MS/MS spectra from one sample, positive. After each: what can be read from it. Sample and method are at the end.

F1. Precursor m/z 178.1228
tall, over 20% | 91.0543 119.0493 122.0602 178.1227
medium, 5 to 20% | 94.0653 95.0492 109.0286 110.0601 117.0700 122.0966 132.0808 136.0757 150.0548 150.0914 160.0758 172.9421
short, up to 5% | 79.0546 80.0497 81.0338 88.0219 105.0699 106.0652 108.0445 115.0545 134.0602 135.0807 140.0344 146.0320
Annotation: Ion formula C11H16NO+; adduct and structure open. Estimated probability 1.00. Eluted at 65 s.
Peaks: m/z 79.0546 C6H7+; m/z 80.0497 C5H6N+; m/z 81.0338 C5H5O+; m/z 91.0543 C7H7+; m/z 94.0653 C6H8N+; m/z 95.0492 C6H7O+; m/z 106.0652 C7H8N+; m/z 108.0445 C6H6NO+; m/z 110.0601 C6H8NO+; m/z 115.0545 C9H7+; m/z 117.0700 C9H9+; m/z 119.0493 C8H7O+; m/z 122.0602 C7H8NO+; m/z 122.0966 C8H12N+; m/z 132.0808 C9H10N+; m/z 135.0807 C9H11O+; m/z 136.0757 C8H10NO+; m/z 150.0914 C9H12NO+; m/z 178.1227 C11H16NO+ (precursor)

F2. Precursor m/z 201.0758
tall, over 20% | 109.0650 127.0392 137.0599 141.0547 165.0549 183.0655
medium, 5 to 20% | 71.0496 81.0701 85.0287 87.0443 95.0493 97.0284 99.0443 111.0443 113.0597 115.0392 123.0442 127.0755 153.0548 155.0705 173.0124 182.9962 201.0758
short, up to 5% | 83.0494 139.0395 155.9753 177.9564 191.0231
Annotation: Ion formula C9H13O5+; adduct and structure open. Estimated probability 0.99. Eluted at 94 s.
Peaks: m/z 71.0496 C4H7O+; m/z 81.0701 C6H9+; m/z 83.0494 C5H7O+; m/z 85.0287 C4H5O2+; m/z 87.0443 C4H7O2+; m/z 95.0493 C6H7O+; m/z 97.0284 C5H5O2+; m/z 99.0443 C5H7O2+; m/z 109.0650 C7H9O+; m/z 111.0443 C6H7O2+; m/z 113.0597 C6H9O2+; m/z 115.0392 C5H7O3+; m/z 123.0442 C7H7O2+; m/z 127.0392 C6H7O3+; m/z 127.0755 C7H11O2+; m/z 137.0599 C8H9O2+; m/z 139.0395 C7H7O3+; m/z 141.0547 C7H9O3+; m/z 153.0548 C8H9O3+; m/z 155.0705 C8H11O3+; m/z 165.0549 C9H9O3+; m/z 183.0655 C9H11O4+; m/z 201.0758 C9H13O5+ (precursor)

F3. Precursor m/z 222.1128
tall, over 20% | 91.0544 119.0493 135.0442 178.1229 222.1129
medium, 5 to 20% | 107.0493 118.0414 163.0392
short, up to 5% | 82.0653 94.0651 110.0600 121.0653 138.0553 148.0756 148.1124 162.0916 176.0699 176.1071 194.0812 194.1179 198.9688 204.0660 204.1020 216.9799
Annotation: Ion formula C12H16NO3+; adduct and structure open. Estimated probability 1.00. Eluted at 122 s.
Peaks: m/z 91.0544 C7H7+; m/z 107.0493 C7H7O+; m/z 110.0600 C6H8NO+; m/z 118.0414 C8H6O+•; m/z 119.0493 C8H7O+; m/z 135.0442 C8H7O2+; m/z 138.0553 C7H8NO2+; m/z 148.1124 C10H14N+; m/z 163.0392 C9H7O3+; m/z 176.1071 C11H14NO+; m/z 178.1229 C11H16NO+; m/z 194.1179 C11H16NO2+; m/z 204.1020 C12H14NO2+; m/z 222.1129 C12H16NO3+ (precursor)

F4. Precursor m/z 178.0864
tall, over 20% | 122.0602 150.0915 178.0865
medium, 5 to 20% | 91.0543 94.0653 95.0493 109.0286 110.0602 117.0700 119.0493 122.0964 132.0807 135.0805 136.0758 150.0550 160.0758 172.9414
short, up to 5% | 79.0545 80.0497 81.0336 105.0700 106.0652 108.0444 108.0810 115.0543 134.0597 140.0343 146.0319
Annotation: Ion formula C10H12NO2+; adduct and structure open. Estimated probability 1.00. Eluted at 82 s.
Ranked candidates for C10H13NO3 [M+H-H2O]+: N-Acetyldopamine, CC(=O)NCCc1ccc(O)c(O)c1 0.29; other 0.71
Peaks: m/z 79.0545 C6H7+; m/z 80.0497 C5H6N+; m/z 81.0336 C5H5O+; m/z 91.0543 C7H7+; m/z 94.0653 C6H8N+; m/z 95.0493 C6H7O+; m/z 105.0700 C8H9+; m/z 106.0652 C7H8N+; m/z 108.0444 C6H6NO+; m/z 108.0810 C7H10N+; m/z 109.0286 C6H5O2+; m/z 110.0602 C6H8NO+; m/z 115.0543 C9H7+; m/z 117.0700 C9H9+; m/z 119.0493 C8H7O+; m/z 122.0602 C7H8NO+; m/z 122.0964 C8H12N+; m/z 132.0807 C9H10N+; m/z 134.0597 C8H8NO+; m/z 135.0805 C9H11O+; m/z 136.0758 C8H10NO+; m/z 150.0550 C8H8NO2+; m/z 150.0915 C9H12NO+; m/z 160.0758 C10H10NO+; m/z 178.0865 C10H12NO2+ (precursor)

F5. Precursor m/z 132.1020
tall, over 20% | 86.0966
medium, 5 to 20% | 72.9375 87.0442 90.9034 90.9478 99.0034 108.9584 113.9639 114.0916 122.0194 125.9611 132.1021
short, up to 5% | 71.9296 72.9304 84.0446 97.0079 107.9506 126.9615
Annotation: Ion C6H14NO2+, likely [M+H]+ of C6H13NO2; structure open. Estimated probability 0.95. Eluted at 118 s.
Ranked candidates for C6H13NO2 [M+H]+: Leucine, CC(C)CC(N)C(=O)O 0.21; Isoleucine, CCC(C)C(N)C(=O)O 0.12; Norleucine, CCCCC(N)C(=O)O 0.05; other 0.62
Peaks: m/z 86.0966 C5H12N+; m/z 87.0442 C4H7O2+; m/z 114.0916 C6H12NO+; m/z 132.1021 C6H14NO2+ (precursor)

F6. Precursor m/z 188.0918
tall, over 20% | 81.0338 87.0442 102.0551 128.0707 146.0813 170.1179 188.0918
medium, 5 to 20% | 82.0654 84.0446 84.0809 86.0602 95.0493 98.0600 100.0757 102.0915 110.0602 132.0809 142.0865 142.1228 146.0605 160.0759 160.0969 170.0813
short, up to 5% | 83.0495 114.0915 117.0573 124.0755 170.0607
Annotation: Ion formula C8H14NO4+; adduct and structure open. Estimated probability 0.99. Eluted at 100 s.
Peaks: m/z 81.0338 C5H5O+; m/z 82.0654 C5H8N+; m/z 84.0446 C4H6NO+; m/z 84.0809 C5H10N+; m/z 86.0602 C4H8NO+; m/z 87.0442 C4H7O2+; m/z 95.0493 C6H7O+; m/z 98.0600 C5H8NO+; m/z 100.0757 C5H10NO+; m/z 102.0551 C4H8NO2+; m/z 102.0915 C5H12NO+; m/z 110.0602 C6H8NO+; m/z 114.0915 C6H12NO+; m/z 124.0755 C7H10NO+; m/z 128.0707 C6H10NO2+; m/z 142.0865 C7H12NO2+; m/z 146.0813 C6H12NO3+; m/z 160.0969 C7H14NO3+; m/z 170.0813 C8H12NO3+; m/z 188.0918 C8H14NO4+ (precursor)

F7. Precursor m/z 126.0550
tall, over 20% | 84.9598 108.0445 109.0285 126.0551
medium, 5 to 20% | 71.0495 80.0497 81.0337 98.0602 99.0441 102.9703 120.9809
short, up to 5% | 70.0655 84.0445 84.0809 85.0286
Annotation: Ion C6H8NO2+, likely [M+H]+ of C6H7NO2; structure open. Likely class: Phenols. Estimated probability 0.93. Eluted at 88 s.
Ranked candidates for C6H7NO2 [M+H]+: 4-aminobenzene-1,3-diol, Nc1ccc(O)cc1O 0.07; 4-Aminocatechol, Nc1ccc(O)c(O)c1 0.07; 3-aminobenzene-1,2-diol, Nc1cccc(O)c1O 0.07; 2-aminobenzene-1,3-diol, Nc1c(O)cccc1O 0.05; aminohydroquinone, Nc1cc(O)ccc1O 0.04; other 0.70
Peaks: m/z 70.0655 C4H8N+; m/z 71.0495 C4H7O+; m/z 80.0497 C5H6N+; m/z 81.0337 C5H5O+; m/z 84.0445 C4H6NO+; m/z 98.0602 C5H8NO+; m/z 99.0441 C5H7O2+; m/z 108.0445 C6H6NO+; m/z 109.0285 C6H5O2+; m/z 126.0551 C6H8NO2+ (precursor)

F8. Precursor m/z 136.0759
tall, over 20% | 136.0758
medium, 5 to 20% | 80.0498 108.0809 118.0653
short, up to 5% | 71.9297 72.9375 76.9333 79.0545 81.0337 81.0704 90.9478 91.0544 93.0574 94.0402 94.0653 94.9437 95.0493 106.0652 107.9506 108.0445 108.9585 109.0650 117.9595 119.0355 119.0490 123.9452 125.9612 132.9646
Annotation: Ion formula C8H10NO+; adduct and structure open. Estimated probability 1.00. Eluted at 113 s.
Peaks: m/z 79.0545 C6H7+; m/z 80.0498 C5H6N+; m/z 81.0337 C5H5O+; m/z 81.0704 C6H9+; m/z 91.0544 C7H7+; m/z 93.0574 C6H7N+•; m/z 94.0653 C6H8N+; m/z 95.0493 C6H7O+; m/z 106.0652 C7H8N+; m/z 108.0445 C6H6NO+; m/z 108.0809 C7H10N+; m/z 109.0650 C7H9O+; m/z 118.0653 C8H8N+; m/z 119.0490 C8H7O+; m/z 136.0758 C8H10NO+ (precursor)

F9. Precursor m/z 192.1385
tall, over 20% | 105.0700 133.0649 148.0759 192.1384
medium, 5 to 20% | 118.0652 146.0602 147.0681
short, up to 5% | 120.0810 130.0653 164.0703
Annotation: Ion formula C12H18NO+; adduct and structure open. Estimated probability 1.00. Eluted at 72 s.
Ranked candidates for C12H18NO [M]+: (4-acetylphenyl)methyl-trimethylazanium, CC(=O)c1ccc(C[N+](C)(C)C)cc1 0.26; other 0.74
Peaks: m/z 105.0700 C8H9+; m/z 118.0652 C8H8N+; m/z 120.0810 C8H10N+; m/z 130.0653 C9H8N+; m/z 133.0649 C9H9O+; m/z 148.0759 C9H10NO+; m/z 192.1384 C12H18NO+ (precursor)

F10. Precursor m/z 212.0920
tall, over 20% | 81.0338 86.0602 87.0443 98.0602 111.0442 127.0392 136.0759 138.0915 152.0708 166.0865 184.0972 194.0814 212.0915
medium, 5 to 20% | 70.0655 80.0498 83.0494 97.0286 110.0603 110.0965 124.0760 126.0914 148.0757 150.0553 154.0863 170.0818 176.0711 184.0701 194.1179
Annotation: Ion formula C10H14NO4+; adduct and structure open. Estimated probability 0.99. Eluted at 66 s.
Peaks: m/z 70.0655 C4H8N+; m/z 80.0498 C5H6N+; m/z 81.0338 C5H5O+; m/z 83.0494 C5H7O+; m/z 86.0602 C4H8NO+; m/z 87.0443 C4H7O2+; m/z 97.0286 C5H5O2+; m/z 98.0602 C5H8NO+; m/z 110.0603 C6H8NO+; m/z 110.0965 C7H12N+; m/z 111.0442 C6H7O2+; m/z 124.0760 C7H10NO+; m/z 126.0914 C7H12NO+; m/z 127.0392 C6H7O3+; m/z 136.0759 C8H10NO+; m/z 138.0915 C8H12NO+; m/z 148.0757 C9H10NO+; m/z 150.0553 C8H8NO2+; m/z 152.0708 C8H10NO2+; m/z 154.0863 C8H12NO2+; m/z 166.0865 C9H12NO2+; m/z 170.0818 C8H12NO3+; m/z 176.0711 C10H10NO2+; m/z 184.0972 C9H14NO3+; m/z 194.0814 C10H12NO3+; m/z 212.0915 C10H14NO4+ (precursor)

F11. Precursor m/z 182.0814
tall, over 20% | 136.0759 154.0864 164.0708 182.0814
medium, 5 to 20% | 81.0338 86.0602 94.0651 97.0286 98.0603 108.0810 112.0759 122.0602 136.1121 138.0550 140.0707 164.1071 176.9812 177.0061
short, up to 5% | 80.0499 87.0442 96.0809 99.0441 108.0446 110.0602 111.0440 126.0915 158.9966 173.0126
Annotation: Ion formula C9H12NO3+; adduct and structure open. Estimated probability 1.00. Eluted at 105 s.
Peaks: m/z 80.0499 C5H6N+; m/z 81.0338 C5H5O+; m/z 86.0602 C4H8NO+; m/z 87.0442 C4H7O2+; m/z 94.0651 C6H8N+; m/z 96.0809 C6H10N+; m/z 97.0286 C5H5O2+; m/z 98.0603 C5H8NO+; m/z 99.0441 C5H7O2+; m/z 108.0446 C6H6NO+; m/z 108.0810 C7H10N+; m/z 110.0602 C6H8NO+; m/z 111.0440 C6H7O2+; m/z 112.0759 C6H10NO+; m/z 122.0602 C7H8NO+; m/z 126.0915 C7H12NO+; m/z 136.0759 C8H10NO+; m/z 138.0550 C7H8NO2+; m/z 140.0707 C7H10NO2+; m/z 154.0864 C8H12NO2+; m/z 164.0708 C9H10NO2+; m/z 182.0814 C9H12NO3+ (precursor)

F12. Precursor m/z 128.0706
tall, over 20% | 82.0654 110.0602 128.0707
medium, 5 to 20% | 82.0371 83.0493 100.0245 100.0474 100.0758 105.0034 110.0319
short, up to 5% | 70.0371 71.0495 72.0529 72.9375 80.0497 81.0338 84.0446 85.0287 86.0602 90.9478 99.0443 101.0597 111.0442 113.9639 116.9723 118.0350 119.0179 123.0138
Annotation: Ion formula C6H10NO2+; adduct and structure open. Estimated probability 0.97. Eluted at 84 s.
Peaks: m/z 80.0497 C5H6N+; m/z 82.0654 C5H8N+; m/z 83.0493 C5H7O+; m/z 86.0602 C4H8NO+; m/z 100.0758 C5H10NO+; m/z 110.0602 C6H8NO+; m/z 111.0442 C6H7O2+; m/z 128.0707 C6H10NO2+ (precursor)

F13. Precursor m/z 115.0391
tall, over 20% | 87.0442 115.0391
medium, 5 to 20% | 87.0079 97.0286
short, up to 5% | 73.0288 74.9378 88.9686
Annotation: Ion formula C5H7O3+; adduct and structure open. Estimated probability 1.00. Eluted at 97 s.
Peaks: m/z 87.0079 C3H3O3+; m/z 87.0442 C4H7O2+; m/z 97.0286 C5H5O2+; m/z 115.0391 C5H7O3+ (precursor)

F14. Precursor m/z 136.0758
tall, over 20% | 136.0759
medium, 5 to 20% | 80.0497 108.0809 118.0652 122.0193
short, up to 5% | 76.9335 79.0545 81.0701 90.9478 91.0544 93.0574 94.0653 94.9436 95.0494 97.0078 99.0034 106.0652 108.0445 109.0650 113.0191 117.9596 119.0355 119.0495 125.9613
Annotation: Ion formula C8H10NO+; adduct and structure open. Estimated probability 1.00. Eluted at 87 s.
Peaks: m/z 79.0545 C6H7+; m/z 80.0497 C5H6N+; m/z 81.0701 C6H9+; m/z 91.0544 C7H7+; m/z 93.0574 C6H7N+•; m/z 94.0653 C6H8N+; m/z 95.0494 C6H7O+; m/z 106.0652 C7H8N+; m/z 108.0445 C6H6NO+; m/z 108.0809 C7H10N+; m/z 109.0650 C7H9O+; m/z 118.0652 C8H8N+; m/z 119.0495 C8H7O+; m/z 136.0759 C8H10NO+ (precursor)

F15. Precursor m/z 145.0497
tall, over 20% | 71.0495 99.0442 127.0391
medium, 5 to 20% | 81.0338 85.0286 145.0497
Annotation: Ion formula C6H9O4+; adduct and structure open. Estimated probability 1.00. Eluted at 86 s.
Peaks: m/z 71.0495 C4H7O+; m/z 81.0338 C5H5O+; m/z 85.0286 C4H5O2+; m/z 99.0442 C5H7O2+; m/z 127.0391 C6H7O3+; m/z 145.0497 C6H9O4+ (precursor)

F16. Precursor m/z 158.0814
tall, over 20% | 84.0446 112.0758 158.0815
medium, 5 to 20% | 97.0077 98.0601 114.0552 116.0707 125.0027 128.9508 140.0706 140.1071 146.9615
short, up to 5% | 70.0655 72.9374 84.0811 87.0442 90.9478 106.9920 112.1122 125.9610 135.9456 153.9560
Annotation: Ion formula C7H12NO3+; adduct and structure open. Estimated probability 0.99. Eluted at 92 s.
Peaks: m/z 84.0446 C4H6NO+; m/z 98.0601 C5H8NO+; m/z 112.0758 C6H10NO+; m/z 114.0552 C5H8NO2+; m/z 116.0707 C5H10NO2+; m/z 140.0706 C7H10NO2+; m/z 158.0815 C7H12NO3+ (precursor)

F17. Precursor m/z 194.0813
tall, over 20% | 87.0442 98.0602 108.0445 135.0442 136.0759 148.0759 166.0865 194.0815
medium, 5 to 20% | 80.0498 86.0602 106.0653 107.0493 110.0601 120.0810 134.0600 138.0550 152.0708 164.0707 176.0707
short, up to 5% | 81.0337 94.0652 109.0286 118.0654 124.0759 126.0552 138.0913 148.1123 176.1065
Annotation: Ion formula C10H12NO3+; adduct and structure open. Estimated probability 0.99. Eluted at 125 s.
Peaks: m/z 80.0498 C5H6N+; m/z 81.0337 C5H5O+; m/z 86.0602 C4H8NO+; m/z 87.0442 C4H7O2+; m/z 94.0652 C6H8N+; m/z 98.0602 C5H8NO+; m/z 106.0653 C7H8N+; m/z 107.0493 C7H7O+; m/z 108.0445 C6H6NO+; m/z 109.0286 C6H5O2+; m/z 110.0601 C6H8NO+; m/z 118.0654 C8H8N+; m/z 120.0810 C8H10N+; m/z 124.0759 C7H10NO+; m/z 126.0552 C6H8NO2+; m/z 134.0600 C8H8NO+; m/z 135.0442 C8H7O2+; m/z 136.0759 C8H10NO+; m/z 138.0550 C7H8NO2+; m/z 138.0913 C8H12NO+; m/z 148.0759 C9H10NO+; m/z 152.0708 C8H10NO2+; m/z 164.0707 C9H10NO2+; m/z 166.0865 C9H12NO2+; m/z 176.0707 C10H10NO2+; m/z 194.0815 C10H12NO3+ (precursor)

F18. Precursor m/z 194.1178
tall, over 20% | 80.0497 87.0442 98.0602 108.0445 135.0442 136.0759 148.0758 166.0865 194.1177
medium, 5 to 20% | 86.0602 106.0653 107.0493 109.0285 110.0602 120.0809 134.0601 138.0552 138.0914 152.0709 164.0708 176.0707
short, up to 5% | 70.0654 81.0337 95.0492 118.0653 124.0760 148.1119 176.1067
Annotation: Ion formula C11H16NO2+; adduct and structure open. Estimated probability 1.00. Eluted at 67 s.
Peaks: m/z 70.0654 C4H8N+; m/z 80.0497 C5H6N+; m/z 81.0337 C5H5O+; m/z 86.0602 C4H8NO+; m/z 87.0442 C4H7O2+; m/z 95.0492 C6H7O+; m/z 98.0602 C5H8NO+; m/z 106.0653 C7H8N+; m/z 107.0493 C7H7O+; m/z 108.0445 C6H6NO+; m/z 109.0285 C6H5O2+; m/z 110.0602 C6H8NO+; m/z 118.0653 C8H8N+; m/z 120.0809 C8H10N+; m/z 124.0760 C7H10NO+; m/z 134.0601 C8H8NO+; m/z 135.0442 C8H7O2+; m/z 136.0759 C8H10NO+; m/z 138.0552 C7H8NO2+; m/z 138.0914 C8H12NO+; m/z 148.0758 C9H10NO+; m/z 148.1119 C10H14N+; m/z 152.0709 C8H10NO2+; m/z 164.0708 C9H10NO2+; m/z 166.0865 C9H12NO2+; m/z 176.1067 C11H14NO+; m/z 194.1177 C11H16NO2+ (precursor)

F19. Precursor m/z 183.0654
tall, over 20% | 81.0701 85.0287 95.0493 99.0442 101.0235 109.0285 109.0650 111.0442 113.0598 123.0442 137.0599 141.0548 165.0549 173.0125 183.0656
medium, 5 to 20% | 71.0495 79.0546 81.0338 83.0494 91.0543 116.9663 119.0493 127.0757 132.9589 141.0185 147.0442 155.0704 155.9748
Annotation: Ion formula C9H11O4+; adduct and structure open. Estimated probability 0.99. Eluted at 100 s.
Peaks: m/z 71.0495 C4H7O+; m/z 79.0546 C6H7+; m/z 81.0338 C5H5O+; m/z 81.0701 C6H9+; m/z 83.0494 C5H7O+; m/z 85.0287 C4H5O2+; m/z 91.0543 C7H7+; m/z 95.0493 C6H7O+; m/z 99.0442 C5H7O2+; m/z 101.0235 C4H5O3+; m/z 109.0285 C6H5O2+; m/z 109.0650 C7H9O+; m/z 111.0442 C6H7O2+; m/z 113.0598 C6H9O2+; m/z 119.0493 C8H7O+; m/z 123.0442 C7H7O2+; m/z 127.0757 C7H11O2+; m/z 137.0599 C8H9O2+; m/z 141.0185 C6H5O4+; m/z 141.0548 C7H9O3+; m/z 147.0442 C9H7O2+; m/z 155.0704 C8H11O3+; m/z 165.0549 C9H9O3+; m/z 183.0656 C9H11O4+ (precursor)

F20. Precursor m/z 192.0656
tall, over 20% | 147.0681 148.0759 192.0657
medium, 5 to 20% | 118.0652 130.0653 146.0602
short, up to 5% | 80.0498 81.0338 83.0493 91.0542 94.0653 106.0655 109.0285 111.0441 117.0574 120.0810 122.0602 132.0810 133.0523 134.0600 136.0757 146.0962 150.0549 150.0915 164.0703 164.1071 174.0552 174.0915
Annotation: Ion formula C10H10NO3+; adduct and structure open. Estimated probability 0.99. Eluted at 89 s.
Peaks: m/z 80.0498 C5H6N+; m/z 81.0338 C5H5O+; m/z 106.0655 C7H8N+; m/z 109.0285 C6H5O2+; m/z 118.0652 C8H8N+; m/z 120.0810 C8H10N+; m/z 122.0602 C7H8NO+; m/z 130.0653 C9H8N+; m/z 133.0523 C8H7NO+•; m/z 136.0757 C8H10NO+; m/z 146.0602 C9H8NO+; m/z 147.0681 C9H9NO+•; m/z 148.0759 C9H10NO+; m/z 164.0703 C9H10NO2+; m/z 174.0552 C10H8NO2+; m/z 192.0657 C10H10NO3+ (precursor)

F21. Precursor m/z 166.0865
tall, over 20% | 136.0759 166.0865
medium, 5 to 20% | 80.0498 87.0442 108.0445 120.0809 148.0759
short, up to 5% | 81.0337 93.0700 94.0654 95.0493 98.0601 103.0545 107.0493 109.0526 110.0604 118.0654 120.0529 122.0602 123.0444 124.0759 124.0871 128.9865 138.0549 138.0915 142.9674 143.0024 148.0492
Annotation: Ion formula C9H12NO2+; adduct and structure open. Estimated probability 0.99. Eluted at 73 s.
Peaks: m/z 80.0498 C5H6N+; m/z 81.0337 C5H5O+; m/z 87.0442 C4H7O2+; m/z 94.0654 C6H8N+; m/z 95.0493 C6H7O+; m/z 98.0601 C5H8NO+; m/z 103.0545 C8H7+; m/z 107.0493 C7H7O+; m/z 108.0445 C6H6NO+; m/z 110.0604 C6H8NO+; m/z 118.0654 C8H8N+; m/z 120.0809 C8H10N+; m/z 122.0602 C7H8NO+; m/z 123.0444 C7H7O2+; m/z 124.0759 C7H10NO+; m/z 136.0759 C8H10NO+; m/z 138.0549 C7H8NO2+; m/z 138.0915 C8H12NO+; m/z 148.0759 C9H10NO+; m/z 166.0865 C9H12NO2+ (precursor)

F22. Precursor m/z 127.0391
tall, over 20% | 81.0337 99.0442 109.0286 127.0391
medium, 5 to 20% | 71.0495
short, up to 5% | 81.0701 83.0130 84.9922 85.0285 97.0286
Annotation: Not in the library, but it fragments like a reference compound (Cc1cc(O)c(C)o1) offset by +13.9793 = +O -H2. Formula C6H6O3, [M+H]+. Most simply CH2 oxidized to a carbonyl, position undetermined. The formula is firmer than the structure. Eluted at 78 s.
Peaks: m/z 71.0495 C4H7O+; m/z 81.0337 C5H5O+; m/z 83.0130 C4H3O2+; m/z 84.9922 C3HO3+; m/z 85.0285 C4H5O2+; m/z 99.0442 C5H7O2+; m/z 109.0286 C6H5O2+; m/z 127.0391 C6H7O3+ (precursor)

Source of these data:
Mass spectrometer: Q Exactive
Method: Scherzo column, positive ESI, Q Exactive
Run type: blank
Data set: Tomato Endophyte Positive Mode
Repository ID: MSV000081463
